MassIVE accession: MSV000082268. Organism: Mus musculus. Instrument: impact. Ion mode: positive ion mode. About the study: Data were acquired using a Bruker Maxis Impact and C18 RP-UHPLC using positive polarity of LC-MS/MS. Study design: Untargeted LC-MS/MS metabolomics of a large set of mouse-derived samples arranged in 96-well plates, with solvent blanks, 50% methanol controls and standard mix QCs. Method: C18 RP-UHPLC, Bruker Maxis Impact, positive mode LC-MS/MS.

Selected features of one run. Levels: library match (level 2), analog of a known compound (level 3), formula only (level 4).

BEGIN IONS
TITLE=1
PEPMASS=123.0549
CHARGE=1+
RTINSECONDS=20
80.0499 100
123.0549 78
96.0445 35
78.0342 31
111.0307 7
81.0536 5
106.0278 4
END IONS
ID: Nicotinamide, NC(=O)c1cccnc1; C6H6N2O, [M+H]+. No standard was run. Likely class: Pyridines and derivatives.
Annotated peaks: 78.0342 C5H4N+ (CH3NO lost); 80.0499 C5H6N+ (HNCO lost); 96.0445 C5H6NO+ (HCN lost); 106.0278 C6H4NO+ (NH3 lost); 123.0549 C6H7N2O+ (precursor)
Possible structures for C6H6N2O [M+H]+ (probability): 0.91 Nicotinamide, NC(=O)c1cccnc1; 0.09 other

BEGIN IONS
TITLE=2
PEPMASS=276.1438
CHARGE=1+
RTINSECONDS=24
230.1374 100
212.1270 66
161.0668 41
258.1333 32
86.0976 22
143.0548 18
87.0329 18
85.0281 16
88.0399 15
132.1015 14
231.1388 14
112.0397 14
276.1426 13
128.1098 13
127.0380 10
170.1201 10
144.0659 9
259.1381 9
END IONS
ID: The ion is C12H22NO6+. Likely class: Carboxylic acids and derivatives.
Annotated peaks: 85.0281 C4H5O2+; 88.0399 C3H6NO2+; 112.0397 C5H6NO2+; 127.0380 C6H7O3+; 132.1015 C6H14NO2+; 144.0659 C6H10NO3+; 212.1270 C11H18NO3+ (CH2O2 + H2O lost); 230.1374 C11H20NO4+ (CH2O2 lost); 258.1333 C12H20NO5+ (H2O lost); 276.1426 C12H22NO6+ (precursor)

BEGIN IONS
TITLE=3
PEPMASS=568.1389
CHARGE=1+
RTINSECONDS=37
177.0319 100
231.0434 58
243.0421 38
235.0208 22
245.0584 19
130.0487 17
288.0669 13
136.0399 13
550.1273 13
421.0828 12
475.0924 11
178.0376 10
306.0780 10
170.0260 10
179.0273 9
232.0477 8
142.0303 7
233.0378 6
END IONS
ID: C22H21F3N7O8+ fits the precursor and fragments; [M+H]+ of C22H20F3N7O8. Structure not assigned.
Annotated peaks: 130.0487 C5H8NO3+; 550.1273 C22H19F3N7O7+ (H2O lost)

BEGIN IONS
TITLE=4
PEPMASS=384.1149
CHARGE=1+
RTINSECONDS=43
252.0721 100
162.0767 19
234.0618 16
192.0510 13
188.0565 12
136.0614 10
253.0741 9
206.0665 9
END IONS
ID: [M+H]+, C14H17N5O8, OC(=O)C(CC(=O)O)Nc1ncnc2c1ncn2C1OC(CO)C(O)C1O, S-N6-succinyladenosine [level 2].
Annotated peaks: 136.0614 C5H6N5+ protonated adenine; 162.0767 C7H8N5+; 188.0565 C8H6N5O+; 192.0510 C7H6N5O2+; 234.0618 C9H8N5O3+; 252.0721 C9H10N5O4+ (piece *n1cnc2c(NC(CC(=O)O)C(=O)O)ncnc21)

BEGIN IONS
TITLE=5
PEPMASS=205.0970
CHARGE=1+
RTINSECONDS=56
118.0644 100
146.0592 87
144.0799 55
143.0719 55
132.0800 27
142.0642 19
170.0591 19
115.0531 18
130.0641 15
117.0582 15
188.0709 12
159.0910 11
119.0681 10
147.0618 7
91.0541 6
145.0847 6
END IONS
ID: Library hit: Tryptophan; C11H12N2O2; [M+H]+; NC(Cc1c[nH]c2ccccc12)C(=O)O.
Annotated peaks: 91.0541 C7H7+; 115.0531 C9H7+ (C2H6N2O2 lost); 118.0644 C8H8N+ (piece *c1c[nH]c2ccccc12); 130.0641 C9H8N+ indolylmethyl (quinolinium); 132.0800 C9H10N+ (piece *Cc1c[nH]c2ccccc12); 142.0642 C10H8N+ (CH5NO2 lost); 143.0719 C10H9N+•; 144.0799 C10H10N+ (CH3NO2 lost); 146.0592 C9H8NO+ (C2H5NO lost); 159.0910 C10H11N2+ tryptophan immonium; 170.0591 C11H8NO+ (H2O + NH3 lost); 188.0709 C11H10NO2+ (NH3 lost)

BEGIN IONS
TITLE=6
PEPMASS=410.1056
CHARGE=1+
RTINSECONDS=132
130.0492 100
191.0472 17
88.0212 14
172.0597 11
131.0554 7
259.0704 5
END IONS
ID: C14H24N3O7S2+; most likely C14H23N3O7S2 as [M+H]+. No structure assigned. Likely class: Carboxylic acids and derivatives.
Annotated peaks: 88.0212 C3H6NS+; 130.0492 C5H8NO3+; 172.0597 C7H10NO4+; 259.0704 C13H11N2O4+
Possible structures for C14H23N3O7S2 [M+H]+ (probability): 0.21 CSCSCC(NC(=O)CCC(NC(C)=O)C(=O)O)C(=O)NCC(=O)O (in silico); 0.08 CSCSCC(NC(=O)C(CCC(=O)O)NC(C)=O)C(=O)NCC(=O)O; 0.71 other

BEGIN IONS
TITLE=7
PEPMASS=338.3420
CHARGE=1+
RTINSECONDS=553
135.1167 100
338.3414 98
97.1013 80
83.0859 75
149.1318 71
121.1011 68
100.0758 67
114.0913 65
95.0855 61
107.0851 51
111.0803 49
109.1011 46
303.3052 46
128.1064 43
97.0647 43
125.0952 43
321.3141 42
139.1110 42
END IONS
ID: The ion is C22H44NO+. Likely class: Fatty Acyls.
Annotated peaks: 83.0859 C6H11+; 95.0855 C7H11+; 97.0647 C6H9O+; 97.1013 C7H13+; 100.0758 C5H10NO+; 107.0851 C8H11+; 109.1011 C8H13+; 111.0803 C7H11O+; 114.0913 C6H12NO+; 121.1011 C9H13+; 125.0952 C8H13O+; 128.1064 C7H14NO+; 135.1167 C10H15+; 139.1110 C9H15O+; 149.1318 C11H17+; 303.3052 C22H39+ (H2O + NH3 lost); 321.3141 C22H41O+ (NH3 lost); 338.3414 C22H44NO+ (precursor)
